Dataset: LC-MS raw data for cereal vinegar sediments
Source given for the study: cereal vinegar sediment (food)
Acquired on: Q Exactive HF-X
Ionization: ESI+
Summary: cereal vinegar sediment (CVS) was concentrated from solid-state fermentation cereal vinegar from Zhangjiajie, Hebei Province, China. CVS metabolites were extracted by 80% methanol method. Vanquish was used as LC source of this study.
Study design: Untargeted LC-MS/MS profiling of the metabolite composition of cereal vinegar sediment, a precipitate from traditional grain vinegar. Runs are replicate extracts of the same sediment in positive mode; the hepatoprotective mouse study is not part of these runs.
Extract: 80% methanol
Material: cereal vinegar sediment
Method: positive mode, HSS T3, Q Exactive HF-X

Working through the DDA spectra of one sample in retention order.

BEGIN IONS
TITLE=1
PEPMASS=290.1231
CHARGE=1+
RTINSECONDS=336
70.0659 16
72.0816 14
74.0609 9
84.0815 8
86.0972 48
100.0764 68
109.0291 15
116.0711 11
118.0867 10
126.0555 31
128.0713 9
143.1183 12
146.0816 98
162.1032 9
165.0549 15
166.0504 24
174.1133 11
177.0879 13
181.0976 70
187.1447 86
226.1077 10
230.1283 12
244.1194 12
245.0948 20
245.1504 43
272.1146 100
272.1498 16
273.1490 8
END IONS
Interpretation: Ion formula C12H20NO7+; adduct and structure open. This ion alone may not settle the call.
Assigned peaks: 70.0659 = C4H8N+; 72.0816 = C4H10N+; 74.0609 = C3H8NO+; 84.0815 = C5H10N+; 86.0972 = C5H12N+; 100.0764 = C5H10NO+; 109.0291 = C6H5O2+; 116.0711 = C5H10NO2+; 118.0867 = C5H12NO2+; 126.0555 = C6H8NO2+; 128.0713 = C6H10NO2+; 146.0816 = C6H12NO3+; 165.0549 = C9H9O3+; 174.1133 = C8H16NO3+; 226.1077 = C11H16NO4+ (loss of CH2O2 + H2O); 244.1194 = C11H18NO5+ (loss of CH2O2); 272.1146 = C12H18NO6+ (loss of H2O)

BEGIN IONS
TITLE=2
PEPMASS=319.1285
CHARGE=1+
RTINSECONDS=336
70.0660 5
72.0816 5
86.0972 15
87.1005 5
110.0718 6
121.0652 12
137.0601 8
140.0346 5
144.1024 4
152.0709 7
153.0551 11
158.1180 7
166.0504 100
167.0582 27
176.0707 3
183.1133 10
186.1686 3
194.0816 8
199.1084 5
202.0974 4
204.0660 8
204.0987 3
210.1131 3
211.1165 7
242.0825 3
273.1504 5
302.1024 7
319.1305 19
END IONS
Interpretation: Ion formula probably C16H19N2O5+.
Assigned peaks: 70.0660 = C4H8N+; 72.0816 = C4H10N+; 86.0972 = C5H12N+; 121.0652 = C8H9O+; 137.0601 = C8H9O2+; 140.0346 = C6H6NO3+; 144.1024 = C7H14NO2+; 152.0709 = C8H10NO2+; 153.0551 = C8H9O3+; 166.0504 = C8H8NO3+; 167.0582 = C8H9NO3+•; 183.1133 = C9H15N2O2+; 194.0816 = C10H12NO3+; 199.1084 = C9H15N2O3+; 204.0660 = C11H10NO3+; 319.1305 = C16H19N2O5+ (precursor)

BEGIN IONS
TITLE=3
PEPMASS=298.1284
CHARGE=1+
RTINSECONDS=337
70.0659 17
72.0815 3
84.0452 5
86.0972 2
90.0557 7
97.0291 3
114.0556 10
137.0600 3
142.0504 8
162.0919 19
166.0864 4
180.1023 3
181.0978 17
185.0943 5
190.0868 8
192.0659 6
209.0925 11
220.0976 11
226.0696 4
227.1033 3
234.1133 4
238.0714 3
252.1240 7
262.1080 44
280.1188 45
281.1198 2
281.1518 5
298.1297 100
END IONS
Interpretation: C14H20NO6+; most likely C14H19NO6 as [M+H]+. No structure assigned.
Assigned peaks: 70.0659 = C4H8N+; 72.0815 = C4H10N+; 84.0452 = C4H6NO+; 86.0972 = C5H12N+; 90.0557 = C3H8NO2+; 97.0291 = C5H5O2+; 114.0556 = C5H8NO2+; 137.0600 = C8H9O2+; 142.0504 = C6H8NO3+; 162.0919 = C10H12NO+; 166.0864 = C9H12NO2+; 180.1023 = C10H14NO2+; 190.0868 = C11H12NO2+; 192.0659 = C10H10NO3+; 220.0976 = C12H14NO3+ (loss of C2H6O3); 234.1133 = C13H16NO3+ (loss of CH2O2 + H2O); 238.0714 = C11H12NO5+ (loss of C3H8O); 252.1240 = C13H18NO4+ (loss of CH2O2); 262.1080 = C14H16NO4+ (loss of 2 H2O); 280.1188 = C14H18NO5+ (loss of H2O); 298.1297 = C14H20NO6+ (precursor)

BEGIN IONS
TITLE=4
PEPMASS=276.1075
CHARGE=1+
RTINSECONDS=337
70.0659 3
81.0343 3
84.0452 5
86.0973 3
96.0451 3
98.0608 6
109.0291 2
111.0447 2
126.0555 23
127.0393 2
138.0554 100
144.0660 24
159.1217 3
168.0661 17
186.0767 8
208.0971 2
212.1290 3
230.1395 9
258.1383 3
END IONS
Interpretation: Ion formula C11H18NO7+; adduct and structure open.
Assigned peaks: 84.0452 = C4H6NO+; 98.0608 = C5H8NO+; 126.0555 = C6H8NO2+; 138.0554 = C7H8NO2+; 144.0660 = C6H10NO3+; 168.0661 = C8H10NO3+; 186.0767 = C8H12NO4+ (loss of C3H6O3)

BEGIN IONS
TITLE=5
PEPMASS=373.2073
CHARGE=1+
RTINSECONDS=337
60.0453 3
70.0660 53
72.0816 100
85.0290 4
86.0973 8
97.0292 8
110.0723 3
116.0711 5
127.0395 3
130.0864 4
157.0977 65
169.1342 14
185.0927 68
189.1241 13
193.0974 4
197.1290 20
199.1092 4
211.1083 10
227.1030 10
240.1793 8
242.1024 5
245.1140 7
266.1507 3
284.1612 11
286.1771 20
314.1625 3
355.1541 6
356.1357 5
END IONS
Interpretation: C16H29N4O6+; most likely C16H28N4O6 as [M+H]+. No structure assigned.
Assigned peaks: 70.0660 = C4H8N+; 72.0816 = C4H10N+; 85.0290 = C4H5O2+; 86.0973 = C5H12N+; 97.0292 = C5H5O2+; 116.0711 = C5H10NO2+; 157.0977 = C7H13N2O2+; 169.1342 = C9H17N2O+; 185.0927 = C8H13N2O3+; 189.1241 = C8H17N2O3+; 193.0974 = C10H13N2O2+; 197.1290 = C10H17N2O2+; 199.1092 = C9H15N2O3+; 211.1083 = C10H15N2O3+; 227.1030 = C10H15N2O4+; 245.1140 = C10H17N2O5+; 284.1612 = C13H22N3O4+ (loss of C3H7NO2); 286.1771 = C13H24N3O4+ (loss of C3H5NO2)
Ranked candidates for C16H28N4O6 [M+H]+: CC(NC(=O)C(NC(=O)C1CCCN1C(=O)C(N)CO)C(C)C)C(=O)O (in silico), p=18%; none of these, p=82%

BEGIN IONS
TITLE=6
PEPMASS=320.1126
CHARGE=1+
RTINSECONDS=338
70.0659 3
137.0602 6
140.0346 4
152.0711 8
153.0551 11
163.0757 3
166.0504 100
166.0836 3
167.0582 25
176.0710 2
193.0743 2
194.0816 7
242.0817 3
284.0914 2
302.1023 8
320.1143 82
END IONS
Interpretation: Ion formula C16H18NO6+; adduct and structure open.
Assigned peaks: 137.0602 = C8H9O2+; 140.0346 = C6H6NO3+; 152.0711 = C8H10NO2+; 153.0551 = C8H9O3+; 166.0504 = C8H8NO3+; 167.0582 = C8H9NO3+•; 194.0816 = C10H12NO3+; 320.1143 = C16H18NO6+ (precursor)

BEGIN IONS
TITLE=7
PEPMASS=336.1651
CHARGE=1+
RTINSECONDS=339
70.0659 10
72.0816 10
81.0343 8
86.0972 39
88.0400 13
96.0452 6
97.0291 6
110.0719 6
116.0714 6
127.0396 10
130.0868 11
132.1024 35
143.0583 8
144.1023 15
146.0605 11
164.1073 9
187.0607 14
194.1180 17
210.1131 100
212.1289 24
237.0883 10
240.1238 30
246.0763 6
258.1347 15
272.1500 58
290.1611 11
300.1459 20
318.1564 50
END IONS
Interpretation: C14H26NO8+; most likely C14H25NO8 as [M+H]+. No structure assigned.
Assigned peaks: 70.0659 = C4H8N+; 72.0816 = C4H10N+; 81.0343 = C5H5O+; 86.0972 = C5H12N+; 88.0400 = C3H6NO2+; 96.0452 = C5H6NO+; 97.0291 = C5H5O2+; 116.0714 = C5H10NO2+; 127.0396 = C6H7O3+; 130.0868 = C6H12NO2+; 132.1024 = C6H14NO2+; 144.1023 = C7H14NO2+; 146.0605 = C9H8NO+; 164.1073 = C10H14NO+; 187.0607 = C8H11O5+; 194.1180 = C11H16NO2+; 210.1131 = C11H16NO3+; 212.1289 = C11H18NO3+; 240.1238 = C12H18NO4+ (loss of C2H8O4); 258.1347 = C12H20NO5+ (loss of C2H6O3); 272.1500 = C13H22NO5+ (loss of CH2O2 + H2O); 290.1611 = C13H24NO6+ (loss of CH2O2); 300.1459 = C14H22NO6+ (loss of 2 H2O); 318.1564 = C14H24NO7+ (loss of H2O)

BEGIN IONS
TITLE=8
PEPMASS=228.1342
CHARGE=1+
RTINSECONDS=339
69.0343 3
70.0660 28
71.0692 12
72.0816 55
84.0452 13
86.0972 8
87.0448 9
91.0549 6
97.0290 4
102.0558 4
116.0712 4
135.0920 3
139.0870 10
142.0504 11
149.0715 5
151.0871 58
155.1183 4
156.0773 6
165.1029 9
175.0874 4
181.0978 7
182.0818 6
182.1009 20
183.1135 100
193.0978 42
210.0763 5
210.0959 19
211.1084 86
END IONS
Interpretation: Ion formula probably C10H18N3O3+.
Assigned peaks: 70.0660 = C4H8N+; 72.0816 = C4H10N+; 84.0452 = C4H6NO+; 86.0972 = C5H12N+; 87.0448 = C4H7O2+; 91.0549 = C7H7+; 139.0870 = C7H11N2O+ (loss of C3H7NO2); 142.0504 = C6H8NO3+ (loss of C4H10N2); 149.0715 = C8H9N2O+ (loss of C2H9NO2); 151.0871 = C8H11N2O+ (loss of C2H7NO2); 155.1183 = C8H15N2O+ (loss of C2H3NO2); 156.0773 = C6H10N3O2+ (loss of C4H8O); 165.1029 = C9H13N2O+ (loss of CH5NO2); 175.0874 = C10H11N2O+ (loss of 2 H2O + NH3); 181.0978 = C9H13N2O2+ (loss of CH5NO); 182.0818 = C9H12NO3+ (loss of CH6N2); 183.1135 = C9H15N2O2+ (loss of CH3NO); 193.0978 = C10H13N2O2+ (loss of H2O + NH3); 211.1084 = C10H15N2O3+ (loss of NH3)

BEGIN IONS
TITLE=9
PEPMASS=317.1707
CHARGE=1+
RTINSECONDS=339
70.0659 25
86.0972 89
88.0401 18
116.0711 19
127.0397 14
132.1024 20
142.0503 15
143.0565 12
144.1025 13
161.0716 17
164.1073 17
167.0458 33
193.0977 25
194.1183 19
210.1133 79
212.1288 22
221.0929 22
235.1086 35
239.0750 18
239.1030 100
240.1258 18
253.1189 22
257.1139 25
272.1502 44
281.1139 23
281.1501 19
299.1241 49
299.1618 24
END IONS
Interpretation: Ion formula C14H25N2O6+; adduct and structure open.
Assigned peaks: 70.0659 = C4H8N+; 86.0972 = C5H12N+; 88.0401 = C3H6NO2+; 116.0711 = C5H10NO2+; 127.0397 = C6H7O3+; 132.1024 = C6H14NO2+; 142.0503 = C6H8NO3+; 144.1025 = C7H14NO2+; 161.0716 = C9H9N2O+; 164.1073 = C10H14NO+; 167.0458 = C7H7N2O3+; 194.1183 = C11H16NO2+; 210.1133 = C11H16NO3+; 212.1288 = C11H18NO3+; 221.0929 = C11H13N2O3+ (loss of C3H12O3); 235.1086 = C12H15N2O3+ (loss of C2H10O3); 239.1030 = C11H15N2O4+ (loss of C3H10O2); 253.1189 = C12H17N2O4+ (loss of C2H8O2); 257.1139 = C11H17N2O5+ (loss of C3H8O); 272.1502 = C13H22NO5+ (loss of CH3NO); 281.1501 = C14H21N2O4+ (loss of 2 H2O); 299.1618 = C14H23N2O5+ (loss of H2O)

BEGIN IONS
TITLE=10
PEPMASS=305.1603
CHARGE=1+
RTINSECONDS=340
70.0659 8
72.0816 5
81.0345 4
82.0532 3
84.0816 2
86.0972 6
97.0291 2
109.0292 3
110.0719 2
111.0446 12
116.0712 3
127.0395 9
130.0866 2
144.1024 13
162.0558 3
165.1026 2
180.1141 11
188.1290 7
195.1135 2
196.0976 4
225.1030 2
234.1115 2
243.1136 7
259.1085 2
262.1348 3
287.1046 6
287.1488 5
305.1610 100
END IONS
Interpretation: Level 4: C15H20N4O3 | [M+H]+.
Assigned peaks: 70.0659 = C4H8N+; 72.0816 = C4H10N+; 81.0345 = C5H5O+; 84.0816 = C5H10N+; 86.0972 = C5H12N+; 97.0291 = C5H5O2+; 109.0292 = C6H5O2+; 110.0719 = C5H8N3+; 111.0446 = C6H7O2+; 116.0712 = C5H10NO2+; 127.0395 = C6H7O3+; 130.0866 = C6H12NO2+; 144.1024 = C7H14NO2+; 162.0558 = C9H8NO2+; 165.1026 = C9H13N2O+; 180.1141 = C9H14N3O+; 188.1290 = C9H18NO3+; 195.1135 = C10H15N2O2+; 196.0976 = C10H14NO3+; 225.1030 = C14H13N2O+ (loss of CH8N2O2); 234.1115 = C11H14N4O2+•; 243.1136 = C14H15N2O2+ (loss of CH6N2O); 259.1085 = C14H15N2O3+ (loss of CH6N2); 305.1610 = C15H21N4O3+ (precursor)

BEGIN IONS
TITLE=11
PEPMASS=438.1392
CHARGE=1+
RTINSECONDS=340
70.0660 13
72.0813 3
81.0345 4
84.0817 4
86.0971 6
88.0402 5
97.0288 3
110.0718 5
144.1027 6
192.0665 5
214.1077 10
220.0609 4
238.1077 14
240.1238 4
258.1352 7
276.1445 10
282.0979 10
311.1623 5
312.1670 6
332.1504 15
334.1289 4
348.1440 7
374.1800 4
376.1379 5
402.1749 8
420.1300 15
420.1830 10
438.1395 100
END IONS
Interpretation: Ion formula probably C20H24NO10+.
Assigned peaks: 70.0660 = C4H8N+; 72.0813 = C4H10N+; 81.0345 = C5H5O+; 84.0817 = C5H10N+; 86.0971 = C5H12N+; 88.0402 = C3H6NO2+; 97.0288 = C5H5O2+; 144.1027 = C7H14NO2+; 192.0665 = C10H10NO3+; 214.1077 = C10H16NO4+; 220.0609 = C11H10NO4+; 238.1077 = C12H16NO4+; 240.1238 = C12H18NO4+; 258.1352 = C12H20NO5+; 282.0979 = C13H16NO6+; 332.1504 = C18H22NO5+; 334.1289 = C17H20NO6+; 420.1300 = C20H22NO9+ (loss of H2O); 438.1395 = C20H24NO10+ (precursor)

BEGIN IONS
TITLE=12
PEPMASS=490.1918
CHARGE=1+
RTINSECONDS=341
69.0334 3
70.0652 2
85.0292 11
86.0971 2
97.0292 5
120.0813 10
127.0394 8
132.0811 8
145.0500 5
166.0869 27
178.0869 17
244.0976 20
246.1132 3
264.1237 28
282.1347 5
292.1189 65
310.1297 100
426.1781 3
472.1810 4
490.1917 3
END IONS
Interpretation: Ion formula C21H32NO12+; adduct and structure open.
Assigned peaks: 85.0292 = C4H5O2+; 97.0292 = C5H5O2+; 120.0813 = C8H10N+; 127.0394 = C6H7O3+; 132.0811 = C9H10N+; 145.0500 = C6H9O4+; 166.0869 = C9H12NO2+; 178.0869 = C10H12NO2+; 244.0976 = C14H14NO3+; 264.1237 = C14H18NO4+; 282.1347 = C14H20NO5+; 292.1189 = C15H18NO5+; 310.1297 = C15H20NO6+; 490.1917 = C21H32NO12+ (precursor)

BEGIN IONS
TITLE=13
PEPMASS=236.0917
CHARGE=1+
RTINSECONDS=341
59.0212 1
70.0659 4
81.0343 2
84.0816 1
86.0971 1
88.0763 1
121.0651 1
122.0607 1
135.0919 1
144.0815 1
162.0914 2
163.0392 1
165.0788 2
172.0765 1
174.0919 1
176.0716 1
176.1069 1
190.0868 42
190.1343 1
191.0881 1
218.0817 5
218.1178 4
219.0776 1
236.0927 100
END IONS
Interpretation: Ion formula C12H14NO4+; adduct and structure open.
Assigned peaks: 70.0659 = C4H8N+; 81.0343 = C5H5O+; 190.0868 = C11H12NO2+ (loss of CH2O2); 218.0817 = C12H12NO3+ (loss of H2O); 236.0927 = C12H14NO4+ (precursor)

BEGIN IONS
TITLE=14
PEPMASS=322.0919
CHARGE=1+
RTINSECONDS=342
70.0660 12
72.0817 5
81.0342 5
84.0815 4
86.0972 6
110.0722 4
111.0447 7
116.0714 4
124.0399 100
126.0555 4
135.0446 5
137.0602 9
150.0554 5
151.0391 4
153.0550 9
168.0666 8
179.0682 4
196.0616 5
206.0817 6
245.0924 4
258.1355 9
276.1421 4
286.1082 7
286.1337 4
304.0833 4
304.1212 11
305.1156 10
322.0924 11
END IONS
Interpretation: Ion formula probably C15H16NO7+.
Assigned peaks: 70.0660 = C4H8N+; 72.0817 = C4H10N+; 81.0342 = C5H5O+; 84.0815 = C5H10N+; 111.0447 = C6H7O2+; 116.0714 = C5H10NO2+; 124.0399 = C6H6NO2+; 126.0555 = C6H8NO2+; 135.0446 = C8H7O2+; 137.0602 = C8H9O2+; 150.0554 = C8H8NO2+; 151.0391 = C8H7O3+; 153.0550 = C8H9O3+; 168.0666 = C8H10NO3+; 196.0616 = C9H10NO4+; 206.0817 = C11H12NO3+; 322.0924 = C15H16NO7+ (precursor)

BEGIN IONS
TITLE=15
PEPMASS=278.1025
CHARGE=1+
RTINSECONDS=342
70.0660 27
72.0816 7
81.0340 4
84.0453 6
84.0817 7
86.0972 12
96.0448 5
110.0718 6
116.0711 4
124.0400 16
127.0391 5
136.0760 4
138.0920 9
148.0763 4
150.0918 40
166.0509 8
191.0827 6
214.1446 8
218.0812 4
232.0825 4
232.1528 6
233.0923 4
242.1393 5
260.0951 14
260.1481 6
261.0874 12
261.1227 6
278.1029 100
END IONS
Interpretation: Best formula C14H15NO5 as [M+H]+; not identified further.
Assigned peaks: 70.0660 = C4H8N+; 72.0816 = C4H10N+; 81.0340 = C5H5O+; 84.0453 = C4H6NO+; 84.0817 = C5H10N+; 96.0448 = C5H6NO+; 116.0711 = C5H10NO2+; 124.0400 = C6H6NO2+; 127.0391 = C6H7O3+; 136.0760 = C8H10NO+; 138.0920 = C8H12NO+; 148.0763 = C9H10NO+; 150.0918 = C9H12NO+; 166.0509 = C8H8NO3+; 218.0812 = C12H12NO3+ (loss of C2H4O2); 278.1029 = C14H16NO5+ (precursor)

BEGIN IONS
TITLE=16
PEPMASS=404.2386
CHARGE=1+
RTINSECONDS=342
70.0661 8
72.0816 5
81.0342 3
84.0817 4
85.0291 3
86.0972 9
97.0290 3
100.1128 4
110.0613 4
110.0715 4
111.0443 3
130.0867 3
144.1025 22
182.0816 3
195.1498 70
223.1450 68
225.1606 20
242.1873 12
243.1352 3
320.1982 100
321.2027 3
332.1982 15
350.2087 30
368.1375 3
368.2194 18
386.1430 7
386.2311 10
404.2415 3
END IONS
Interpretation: C18H34N3O7+; most likely C18H33N3O7 as [M+H]+. No structure assigned.
Assigned peaks: 70.0661 = C4H8N+; 72.0816 = C4H10N+; 84.0817 = C5H10N+; 86.0972 = C5H12N+; 100.1128 = C6H14N+; 144.1025 = C7H14NO2+; 195.1498 = C11H19N2O+; 223.1450 = C12H19N2O2+; 225.1606 = C12H21N2O2+; 242.1873 = C12H24N3O2+; 320.1982 = C17H26N3O3+ (loss of CH8O4); 332.1982 = C18H26N3O3+ (loss of H8O4); 350.2087 = C18H28N3O4+ (loss of 3 H2O); 368.2194 = C18H30N3O5+ (loss of 2 H2O); 386.2311 = C18H32N3O6+ (loss of H2O); 404.2415 = C18H34N3O7+ (precursor)

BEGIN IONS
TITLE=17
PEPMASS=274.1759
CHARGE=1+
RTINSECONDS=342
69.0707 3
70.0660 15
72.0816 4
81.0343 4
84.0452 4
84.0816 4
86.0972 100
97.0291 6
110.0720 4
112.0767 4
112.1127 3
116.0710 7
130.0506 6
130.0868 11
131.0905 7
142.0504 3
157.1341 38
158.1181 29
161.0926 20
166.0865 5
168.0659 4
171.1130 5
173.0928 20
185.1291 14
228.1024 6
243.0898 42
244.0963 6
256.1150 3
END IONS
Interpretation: C12H24N3O4+; most likely C12H23N3O4 as [M+H]+. No structure assigned.
Assigned peaks: 70.0660 = C4H8N+; 72.0816 = C4H10N+; 84.0452 = C4H6NO+; 84.0816 = C5H10N+; 86.0972 = C5H12N+; 97.0291 = C5H5O2+; 116.0710 = C5H10NO2+; 130.0506 = C5H8NO3+; 130.0868 = C6H12NO2+; 157.1341 = C8H17N2O+; 158.1181 = C8H16NO2+; 161.0926 = C6H13N2O3+; 166.0865 = C9H12NO2+; 171.1130 = C8H15N2O2+; 173.0928 = C7H13N2O3+; 185.1291 = C9H17N2O2+ (loss of C3H7NO2)

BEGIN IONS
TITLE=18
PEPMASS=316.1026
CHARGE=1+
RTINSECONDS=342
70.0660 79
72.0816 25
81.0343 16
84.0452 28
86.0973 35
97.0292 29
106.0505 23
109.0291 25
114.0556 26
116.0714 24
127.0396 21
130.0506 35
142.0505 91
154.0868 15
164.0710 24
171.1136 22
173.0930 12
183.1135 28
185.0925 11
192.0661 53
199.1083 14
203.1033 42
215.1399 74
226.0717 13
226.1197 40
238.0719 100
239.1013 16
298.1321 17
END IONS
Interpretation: Ion formula C13H18NO8+; adduct and structure open.
Assigned peaks: 70.0660 = C4H8N+; 72.0816 = C4H10N+; 81.0343 = C5H5O+; 84.0452 = C4H6NO+; 86.0973 = C5H12N+; 97.0292 = C5H5O2+; 106.0505 = C3H8NO3+; 109.0291 = C6H5O2+; 114.0556 = C5H8NO2+; 116.0714 = C5H10NO2+; 127.0396 = C6H7O3+; 130.0506 = C5H8NO3+; 142.0505 = C6H8NO3+; 154.0868 = C8H12NO2+; 164.0710 = C9H10NO2+; 192.0661 = C10H10NO3+; 226.0717 = C10H12NO5+ (loss of C3H6O3); 238.0719 = C11H12NO5+ (loss of C2H6O3)

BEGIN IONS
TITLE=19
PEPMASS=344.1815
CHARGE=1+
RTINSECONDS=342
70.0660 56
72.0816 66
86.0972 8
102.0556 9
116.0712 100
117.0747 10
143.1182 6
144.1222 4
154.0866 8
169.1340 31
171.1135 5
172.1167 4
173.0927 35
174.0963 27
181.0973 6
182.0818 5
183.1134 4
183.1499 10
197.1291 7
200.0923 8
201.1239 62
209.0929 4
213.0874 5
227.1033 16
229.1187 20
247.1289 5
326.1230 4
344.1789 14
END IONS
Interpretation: C15H26N3O6+; most likely C15H25N3O6 as [M+H]+. No structure assigned. Likely class: Carboxylic acids and derivatives.
Assigned peaks: 70.0660 = C4H8N+; 72.0816 = C4H10N+; 86.0972 = C5H12N+; 102.0556 = C4H8NO2+; 116.0712 = C5H10NO2+; 143.1182 = C7H15N2O+; 154.0866 = C8H12NO2+; 169.1340 = C9H17N2O+; 171.1135 = C8H15N2O2+; 173.0927 = C7H13N2O3+; 181.0973 = C9H13N2O2+; 182.0818 = C9H12NO3+; 183.1134 = C9H15N2O2+; 183.1499 = C10H19N2O+; 197.1291 = C10H17N2O2+; 200.0923 = C9H14NO4+; 201.1239 = C9H17N2O3+; 209.0929 = C10H13N2O3+; 213.0874 = C9H13N2O4+; 227.1033 = C10H15N2O4+; 229.1187 = C10H17N2O4+
Ranked candidates for C15H25N3O6 [M+H]+: Val-Glu-Pro, CC(C)C(N)C(=O)NC(CCC(=O)O)C(=O)N1CCCC1C(=O)O, p=38%; Glu-Val-Pro, CC(C)C(NC(=O)C(N)CCC(=O)O)C(=O)N1CCCC1C(=O)O, p=11%; none of these, p=51%

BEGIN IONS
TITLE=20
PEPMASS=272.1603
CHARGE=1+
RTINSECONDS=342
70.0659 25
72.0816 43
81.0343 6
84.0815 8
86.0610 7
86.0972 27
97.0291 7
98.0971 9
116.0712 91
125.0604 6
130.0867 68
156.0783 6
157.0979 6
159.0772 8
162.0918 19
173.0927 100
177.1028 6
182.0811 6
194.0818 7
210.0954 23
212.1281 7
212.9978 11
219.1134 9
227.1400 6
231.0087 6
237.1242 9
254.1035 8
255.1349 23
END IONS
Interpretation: Ion formula C12H22N3O4+; adduct and structure open.
Assigned peaks: 70.0659 = C4H8N+; 72.0816 = C4H10N+; 81.0343 = C5H5O+; 84.0815 = C5H10N+; 86.0610 = C4H8NO+; 86.0972 = C5H12N+; 97.0291 = C5H5O2+; 98.0971 = C6H12N+; 116.0712 = C5H10NO2+; 125.0604 = C7H9O2+; 130.0867 = C6H12NO2+; 156.0783 = C6H10N3O2+; 157.0979 = C7H13N2O2+; 159.0772 = C6H11N2O3+; 162.0918 = C10H12NO+; 173.0927 = C7H13N2O3+ (loss of C5H9NO); 177.1028 = C10H13N2O+ (loss of C2H9NO3); 182.0811 = C9H12NO3+ (loss of C3H10N2O); 194.0818 = C10H12NO3+ (loss of C2H10N2O); 219.1134 = C12H15N2O2+ (loss of 2 H2O + NH3); 227.1400 = C11H19N2O3+ (loss of CH3NO); 237.1242 = C12H17N2O3+ (loss of H2O + NH3); 255.1349 = C12H19N2O4+ (loss of NH3)

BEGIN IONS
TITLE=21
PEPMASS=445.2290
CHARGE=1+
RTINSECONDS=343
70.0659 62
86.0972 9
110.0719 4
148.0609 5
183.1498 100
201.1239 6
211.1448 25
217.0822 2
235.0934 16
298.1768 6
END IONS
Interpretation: C19H33N4O8+; most likely C19H32N4O8 as [M+H]+. No structure assigned.
Assigned peaks: 70.0659 = C4H8N+; 86.0972 = C5H12N+; 110.0719 = C5H8N3+; 148.0609 = C5H10NO4+; 183.1498 = C10H19N2O+; 201.1239 = C9H17N2O3+; 211.1448 = C11H19N2O2+; 235.0934 = C8H15N2O6+; 298.1768 = C14H24N3O4+

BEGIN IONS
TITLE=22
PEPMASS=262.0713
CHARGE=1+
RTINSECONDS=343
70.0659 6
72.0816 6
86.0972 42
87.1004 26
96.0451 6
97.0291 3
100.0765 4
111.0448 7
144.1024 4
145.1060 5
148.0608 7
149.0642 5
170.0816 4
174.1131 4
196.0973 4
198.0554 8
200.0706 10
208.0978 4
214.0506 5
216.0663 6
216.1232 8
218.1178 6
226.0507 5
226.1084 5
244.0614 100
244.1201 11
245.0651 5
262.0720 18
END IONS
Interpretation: Ion formula C13H12NO5+; adduct and structure open.
Assigned peaks: 96.0451 = C5H6NO+; 111.0448 = C6H7O2+; 198.0554 = C12H8NO2+ (loss of CH2O2 + H2O); 200.0706 = C12H10NO2+ (loss of CH2O3); 214.0506 = C12H8NO3+ (loss of CH4O2); 216.0663 = C12H10NO3+ (loss of CH2O2); 226.0507 = C13H8NO3+ (loss of 2 H2O); 244.0614 = C13H10NO4+ (loss of H2O); 262.0720 = C13H12NO5+ (precursor)
